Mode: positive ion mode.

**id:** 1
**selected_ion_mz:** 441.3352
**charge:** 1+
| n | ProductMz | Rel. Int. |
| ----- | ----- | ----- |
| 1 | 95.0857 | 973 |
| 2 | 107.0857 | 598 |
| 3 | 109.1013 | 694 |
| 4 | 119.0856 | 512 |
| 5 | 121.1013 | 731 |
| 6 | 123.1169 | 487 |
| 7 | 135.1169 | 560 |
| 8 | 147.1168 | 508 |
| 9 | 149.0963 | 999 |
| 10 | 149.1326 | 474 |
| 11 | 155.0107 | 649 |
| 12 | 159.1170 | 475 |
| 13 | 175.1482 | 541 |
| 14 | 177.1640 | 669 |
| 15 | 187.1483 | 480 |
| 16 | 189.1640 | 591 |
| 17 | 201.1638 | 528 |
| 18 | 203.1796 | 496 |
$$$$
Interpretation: Level 3: related to the [M+H-2H2O]+ ion of Obeticholic acid, CCC1C(O)C2C3CCC(C(C)CCC(=O)O)C3(C)CCC2C2(C)CCC(O)CC12, with +C3H4O (+56.0262 Da). That gives C29H45O3+. The formula is firmer than the structure. Elutes at 303 s.
Fragment ions: 203.1796: C15H23+ | 201.1638: C15H21+ | 189.1640: C14H21+ | 187.1483: C14H19+ | 177.1640: C13H21+ | 175.1482: C13H19+ | 159.1170: C12H15+ | 149.1326: C11H17+ | 149.0963: C10H13O+ | 147.1168: C11H15+ | 135.1169: C10H15+ | 123.1169: C9H15+ | 121.1013: C9H13+ | 119.0856: C9H11+ | 109.1013: C8H13+ | 107.0857: C8H11+ | 95.0857: C7H11+

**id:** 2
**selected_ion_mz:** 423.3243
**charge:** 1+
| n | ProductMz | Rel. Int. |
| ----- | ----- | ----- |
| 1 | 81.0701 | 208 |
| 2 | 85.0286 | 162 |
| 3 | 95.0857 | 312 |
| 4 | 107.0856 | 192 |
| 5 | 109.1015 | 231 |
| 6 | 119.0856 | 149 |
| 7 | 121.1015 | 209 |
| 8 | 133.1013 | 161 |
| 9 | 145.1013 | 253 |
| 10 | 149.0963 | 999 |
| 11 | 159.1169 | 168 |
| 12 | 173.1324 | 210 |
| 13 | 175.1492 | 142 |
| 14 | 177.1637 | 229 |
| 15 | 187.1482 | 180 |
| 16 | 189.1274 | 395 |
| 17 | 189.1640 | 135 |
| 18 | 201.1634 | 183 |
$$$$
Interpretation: Composition C29H43O2+; not identified further. Likely class: Prenol lipids. Elutes at 303 s.
Fragment ions: 201.1634: C15H21+ | 189.1640: C14H21+ | 189.1274: C13H17O+ | 187.1482: C14H19+ | 177.1637: C13H21+ | 175.1492: C13H19+ | 173.1324: C13H17+ | 159.1169: C12H15+ | 149.0963: C10H13O+ | 145.1013: C11H13+ | 133.1013: C10H13+ | 121.1015: C9H13+ | 119.0856: C9H11+ | 109.1015: C8H13+ | 107.0856: C8H11+ | 95.0857: C7H11+ | 85.0286: C4H5O2+ | 81.0701: C6H9+

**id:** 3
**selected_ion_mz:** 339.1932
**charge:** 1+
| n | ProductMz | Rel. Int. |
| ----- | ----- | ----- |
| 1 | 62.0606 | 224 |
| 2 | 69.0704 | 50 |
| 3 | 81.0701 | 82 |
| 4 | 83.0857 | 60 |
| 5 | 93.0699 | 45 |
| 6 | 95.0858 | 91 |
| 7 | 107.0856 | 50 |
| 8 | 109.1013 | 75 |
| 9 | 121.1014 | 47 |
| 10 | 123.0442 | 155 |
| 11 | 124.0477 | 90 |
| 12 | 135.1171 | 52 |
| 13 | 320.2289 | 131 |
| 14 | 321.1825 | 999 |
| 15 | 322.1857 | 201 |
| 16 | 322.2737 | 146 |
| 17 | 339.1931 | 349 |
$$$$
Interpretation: Likely formula C20H28O3 ([M+Na]+, ion C20H28NaO3+). Elutes at 304 s.
Fragment ions: 339.1931: C20H28NaO3+ (precursor) | 321.1825: C20H26NaO2+ loss of H2O | 135.1171: C10H15+ | 123.0442: C7H7O2+ | 121.1014: C9H13+ | 109.1013: C8H13+ | 107.0856: C8H11+ | 95.0858: C7H11+ | 93.0699: C7H9+ | 83.0857: C6H11+ | 81.0701: C6H9+ | 69.0704: C5H9+

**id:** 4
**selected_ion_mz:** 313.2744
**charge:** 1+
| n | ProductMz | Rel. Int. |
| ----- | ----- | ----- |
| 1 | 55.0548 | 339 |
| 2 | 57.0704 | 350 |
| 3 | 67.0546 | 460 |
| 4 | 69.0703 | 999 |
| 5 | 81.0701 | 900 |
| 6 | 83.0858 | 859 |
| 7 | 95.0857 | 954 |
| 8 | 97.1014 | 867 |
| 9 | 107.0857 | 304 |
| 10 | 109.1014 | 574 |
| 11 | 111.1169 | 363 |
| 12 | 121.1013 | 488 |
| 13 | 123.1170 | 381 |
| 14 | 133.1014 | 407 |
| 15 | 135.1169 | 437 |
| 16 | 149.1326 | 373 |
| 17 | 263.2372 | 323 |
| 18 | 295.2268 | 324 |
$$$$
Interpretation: Composition C19H37O3+; not identified further. Likely class: Fatty Acyls. Elutes at 305 s.
Fragment ions: 263.2372: C18H31O+ loss of CH6O2 | 149.1326: C11H17+ | 135.1169: C10H15+ | 133.1014: C10H13+ | 123.1170: C9H15+ | 121.1013: C9H13+ | 111.1169: C8H15+ | 109.1014: C8H13+ | 107.0857: C8H11+ | 97.1014: C7H13+ | 95.0857: C7H11+ | 83.0858: C6H11+ | 81.0701: C6H9+ | 69.0703: C5H9+ | 67.0546: C5H7+ | 57.0704: C4H9+ | 55.0548: C4H7+
Ranked candidates for C19H36O3 [M+H]+: 0.11 CCCCCCCCC1OC1CCCCCCCC(=O)OC | 0.89 something else

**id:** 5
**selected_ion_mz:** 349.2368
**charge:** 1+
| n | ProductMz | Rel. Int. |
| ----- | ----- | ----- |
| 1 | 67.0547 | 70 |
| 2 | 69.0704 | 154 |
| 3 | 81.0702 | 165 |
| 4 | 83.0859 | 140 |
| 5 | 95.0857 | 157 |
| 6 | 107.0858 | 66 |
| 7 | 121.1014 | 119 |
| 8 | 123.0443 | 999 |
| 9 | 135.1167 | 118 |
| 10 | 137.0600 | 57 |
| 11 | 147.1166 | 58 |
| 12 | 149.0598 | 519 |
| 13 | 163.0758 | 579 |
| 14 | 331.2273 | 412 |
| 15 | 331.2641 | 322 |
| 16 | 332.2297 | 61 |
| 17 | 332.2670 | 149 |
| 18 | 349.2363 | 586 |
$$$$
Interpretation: Composition C21H33O4+; not identified further. Elutes at 305 s.
Fragment ions: 349.2363: C21H33O4+ (precursor) | 331.2273: C21H31O3+ loss of H2O | 163.0758: C10H11O2+ | 149.0598: C9H9O2+ | 147.1166: C11H15+ | 137.0600: C8H9O2+ | 135.1167: C10H15+ | 123.0443: C7H7O2+ | 121.1014: C9H13+ | 107.0858: C8H11+ | 95.0857: C7H11+ | 83.0859: C6H11+ | 81.0702: C6H9+ | 69.0704: C5H9+ | 67.0547: C5H7+

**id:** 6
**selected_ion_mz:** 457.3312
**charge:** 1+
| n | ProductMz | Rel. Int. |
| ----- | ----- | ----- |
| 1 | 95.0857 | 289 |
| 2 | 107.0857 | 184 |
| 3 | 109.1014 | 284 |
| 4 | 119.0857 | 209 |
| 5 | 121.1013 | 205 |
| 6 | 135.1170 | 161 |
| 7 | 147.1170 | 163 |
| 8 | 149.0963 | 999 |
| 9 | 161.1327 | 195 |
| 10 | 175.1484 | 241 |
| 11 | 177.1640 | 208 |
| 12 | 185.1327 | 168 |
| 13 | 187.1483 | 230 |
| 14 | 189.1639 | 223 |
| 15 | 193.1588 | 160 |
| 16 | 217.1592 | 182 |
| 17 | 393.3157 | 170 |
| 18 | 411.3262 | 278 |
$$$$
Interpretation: Level 3: related to the [M+H]+ ion of Betulonic acid, C=C(C)C1CCC2(C(=O)O)CCC3(C)C(CCC4C5(C)CCC(=O)C(C)(C)C5CCC43C)C12, with +O -CH2 (+1.9793 Da). So [M+H]+ of C29H44O4. The scaffold is a hypothesis. Elutes at 307 s.
Fragment ions: 411.3262: C28H43O2+ loss of CH2O2 | 393.3157: C28H41O+ loss of CH2O2 + H2O | 217.1592: C15H21O+ | 193.1588: C13H21O+ | 189.1639: C14H21+ | 187.1483: C14H19+ | 185.1327: C14H17+ | 177.1640: C13H21+ | 175.1484: C13H19+ | 161.1327: C12H17+ | 149.0963: C10H13O+ | 147.1170: C11H15+ | 135.1170: C10H15+ | 121.1013: C9H13+ | 119.0857: C9H11+ | 109.1014: C8H13+ | 107.0857: C8H11+ | 95.0857: C7H11+

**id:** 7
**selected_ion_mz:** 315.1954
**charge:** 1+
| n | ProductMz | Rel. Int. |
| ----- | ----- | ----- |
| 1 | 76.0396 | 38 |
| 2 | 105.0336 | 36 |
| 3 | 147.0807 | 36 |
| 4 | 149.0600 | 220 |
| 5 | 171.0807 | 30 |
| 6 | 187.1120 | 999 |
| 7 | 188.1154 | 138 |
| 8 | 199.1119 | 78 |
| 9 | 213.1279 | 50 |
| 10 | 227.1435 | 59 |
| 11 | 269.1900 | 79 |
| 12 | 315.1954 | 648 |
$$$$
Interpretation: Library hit: 1,4a-dimethyl-9-oxo-7-propan-2-yl-3,4,10,10a-tetrahydro-2H-phenanthrene-1-carboxylic acid; C20H26O3; [M+H]+; CC(C)c1ccc2c(c1)C(=O)CC1C(C)(C(=O)O)CCCC21C. Compound class: Lipids and lipid-like molecules / Prenol lipids. Elutes at 307 s.
Fragment ions: 315.1954: C20H27O3+ (precursor) | 269.1900: C19H25O+ loss of CH2O2 | 227.1435: C16H19O+ loss of C4H8O2 | 213.1279: C15H17O+ | 199.1119: C14H15O+ | 187.1120: C13H15O+ | 171.0807: C12H11O+ | 147.0807: C10H11O+

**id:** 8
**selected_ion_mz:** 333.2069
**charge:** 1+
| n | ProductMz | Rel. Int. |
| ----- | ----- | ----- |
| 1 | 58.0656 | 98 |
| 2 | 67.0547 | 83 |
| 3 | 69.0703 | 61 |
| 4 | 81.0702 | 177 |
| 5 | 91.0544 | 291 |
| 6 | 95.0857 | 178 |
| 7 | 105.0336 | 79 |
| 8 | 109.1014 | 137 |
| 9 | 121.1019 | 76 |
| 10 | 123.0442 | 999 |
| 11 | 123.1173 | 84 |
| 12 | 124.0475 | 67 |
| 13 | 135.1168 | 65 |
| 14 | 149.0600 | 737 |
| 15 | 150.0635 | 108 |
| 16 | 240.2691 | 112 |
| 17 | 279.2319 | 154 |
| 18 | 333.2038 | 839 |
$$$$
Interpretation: Best ion formula, uncertain: C20H29O4+. Elutes at 309 s.
Fragment ions: 333.2038: C20H29O4+ (precursor) | 149.0600: C9H9O2+ | 135.1168: C10H15+ | 123.1173: C9H15+ | 123.0442: C7H7O2+ | 121.1019: C9H13+ | 109.1014: C8H13+ | 105.0336: C7H5O+ | 95.0857: C7H11+ | 91.0544: C7H7+ | 81.0702: C6H9+ | 69.0703: C5H9+ | 67.0547: C5H7+

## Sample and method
Organism or sample type: Mus musculus
Instrument: Q Exactive
Study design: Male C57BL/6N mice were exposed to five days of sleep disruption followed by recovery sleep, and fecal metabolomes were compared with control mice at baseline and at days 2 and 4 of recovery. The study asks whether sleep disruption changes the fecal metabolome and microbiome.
Strain: C57BL/6N
Material: feces
Method: C18 UHPLC, Q Exactive, positive mode
Title: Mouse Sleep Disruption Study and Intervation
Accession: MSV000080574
